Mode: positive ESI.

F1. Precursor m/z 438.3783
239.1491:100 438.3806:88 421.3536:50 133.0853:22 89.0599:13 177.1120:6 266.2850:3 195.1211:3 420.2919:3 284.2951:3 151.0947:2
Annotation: C23H52NO6+; most likely C23H48O6 as [M+NH4]+. No structure assigned. (p = 0.98). tR 126 s.
Peak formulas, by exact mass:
- m/z 239.1491 C10H23O6+
- m/z 421.3536 C23H49O6+
- m/z 438.3806 precursor
Chance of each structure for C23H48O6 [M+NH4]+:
- 2-[2-[2-[2-(2-tridecoxyethoxy)ethoxy]ethoxy]ethoxy]ethanol, CCCCCCCCCCCCCOCCOCCOCCOCCOCCO: 0.20
- CCCCCCCCCCCC(C)OCCOCCOCCOCCOCCO (in silico): 0.08
- CC(C)CC(C)CCCC(C)CCOCCOCCOCCOCCOCCO: 0.03
- none of these: 0.69

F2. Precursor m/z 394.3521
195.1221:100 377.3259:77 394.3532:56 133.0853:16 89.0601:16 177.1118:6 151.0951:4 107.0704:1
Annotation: C21H48NO5+; most likely C21H44O5 as [M+NH4]+. No structure assigned. Class: Organooxygen compounds. (p = 0.95). tR 131 s.
Peak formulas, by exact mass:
- m/z 195.1221 C8H19O5+
- m/z 377.3259 C21H45O5+
- m/z 394.3532 precursor
Chance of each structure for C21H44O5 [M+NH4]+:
- 2-[2-[2-(2-tridecoxyethoxy)ethoxy]ethoxy]ethanol, CCCCCCCCCCCCCOCCOCCOCCOCCO: 0.26
- 2-[2-[2-[2-(11-methyldodecoxy)ethoxy]ethoxy]ethoxy]ethanol, CC(C)CCCCCCCCCCOCCOCCOCCOCCO: 0.03
- none of these: 0.71

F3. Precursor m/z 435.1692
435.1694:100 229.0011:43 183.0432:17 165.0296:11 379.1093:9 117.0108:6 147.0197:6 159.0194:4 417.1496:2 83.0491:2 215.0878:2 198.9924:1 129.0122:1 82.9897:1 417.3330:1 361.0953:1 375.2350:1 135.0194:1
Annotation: C19H33O7P2+; most likely C19H32O7P2 as [M+H]+. No structure assigned. Class: Benzene and substituted derivatives. (p = 0.95). tR 116 s.
Peak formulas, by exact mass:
- m/z 147.0197 C5H8O3P+
- m/z 159.0194 C6H8O3P+
- m/z 183.0432 C12H7O2+
- m/z 229.0011 C5H11O6P2+
- m/z 379.1093 C15H25O7P2+
- m/z 435.1694 precursor
Chance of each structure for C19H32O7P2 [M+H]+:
- CC(C)(C)c1ccc(OP2OCC(CO)(COP(O)O)CO2)c(C(C)(C)C)c1 (in silico): 0.20
- none of these: 0.80

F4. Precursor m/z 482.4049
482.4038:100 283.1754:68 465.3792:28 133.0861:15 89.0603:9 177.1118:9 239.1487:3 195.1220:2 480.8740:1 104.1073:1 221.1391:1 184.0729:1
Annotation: C25H56NO7+; most likely C25H52O7 as [M+NH4]+. No structure assigned. Class: Organooxygen compounds. (p = 0.94). tR 129 s.
Peak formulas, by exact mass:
- m/z 239.1487 C10H23O6+
- m/z 283.1754 C12H27O7+
- m/z 465.3792 C25H53O7+
- m/z 482.4038 precursor
Chance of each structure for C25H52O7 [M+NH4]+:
- CCCCCCCCCCCCCOCCOCCOCCOCCOCCOCCO: 0.22
- CCCCCCCCCCCC(C)OCCOCCOCCOCCOCCOCCO (in silico): 0.10
- none of these: 0.68

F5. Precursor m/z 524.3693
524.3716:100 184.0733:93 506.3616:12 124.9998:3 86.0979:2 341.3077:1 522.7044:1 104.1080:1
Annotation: C26H54NO7P, seen as [M+H]+: LPC 18:0. Belongs to lysophosphatidylcholine. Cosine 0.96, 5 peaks. tR 137 s.
Peak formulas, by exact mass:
- m/z 104.1080 C5H14NO+
- m/z 184.0733 C5H15NO4P+
- m/z 506.3616 C26H53NO6P+
- m/z 524.3716 precursor

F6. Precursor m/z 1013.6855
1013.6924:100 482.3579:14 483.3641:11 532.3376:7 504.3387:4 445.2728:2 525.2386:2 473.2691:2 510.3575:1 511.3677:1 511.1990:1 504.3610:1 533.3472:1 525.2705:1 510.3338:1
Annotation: Unknown. tR 125 s.

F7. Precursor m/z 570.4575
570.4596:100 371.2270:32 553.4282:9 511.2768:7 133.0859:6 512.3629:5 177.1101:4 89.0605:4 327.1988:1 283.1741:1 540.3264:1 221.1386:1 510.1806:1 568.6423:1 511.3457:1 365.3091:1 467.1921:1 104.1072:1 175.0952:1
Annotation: C29H64NO9+; most likely C29H60O9 as [M+NH4]+. No structure assigned. (p = 0.95). tR 125 s.
Peak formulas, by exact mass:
- m/z 89.0605 C4H9O2+
- m/z 133.0859 C6H13O3+
- m/z 283.1741 C12H27O7+
- m/z 371.2270 C16H35O9+
- m/z 553.4282 C29H61O9+
- m/z 570.4596 precursor
Chance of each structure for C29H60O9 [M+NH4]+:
- CCCCCCCCCCCC(C)OCCOCCOCCOCCOCCOCCOCCOCCO: 0.23
- CCCCCCCCCCCCCOCCOCCOCCOCCOCCOCCOCCOCCO: 0.06
- CCCCCCC(CCCCCC)OCCOCCOCCOCCOCCOCCOCCOCCO (in silico): 0.03
- none of these: 0.68

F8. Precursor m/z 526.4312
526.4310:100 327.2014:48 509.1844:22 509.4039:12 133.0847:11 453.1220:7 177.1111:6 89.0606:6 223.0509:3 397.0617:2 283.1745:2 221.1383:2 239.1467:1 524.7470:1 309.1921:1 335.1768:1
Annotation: C27H60NO8+; most likely C27H56O8 as [M+NH4]+. No structure assigned. Class: Organooxygen compounds. (p = 0.92). tR 126 s.
Peak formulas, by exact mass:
- m/z 327.2014 C14H31O8+
- m/z 509.4039 C27H57O8+
- m/z 526.4310 precursor

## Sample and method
This injection: run type: pooled QC
Study: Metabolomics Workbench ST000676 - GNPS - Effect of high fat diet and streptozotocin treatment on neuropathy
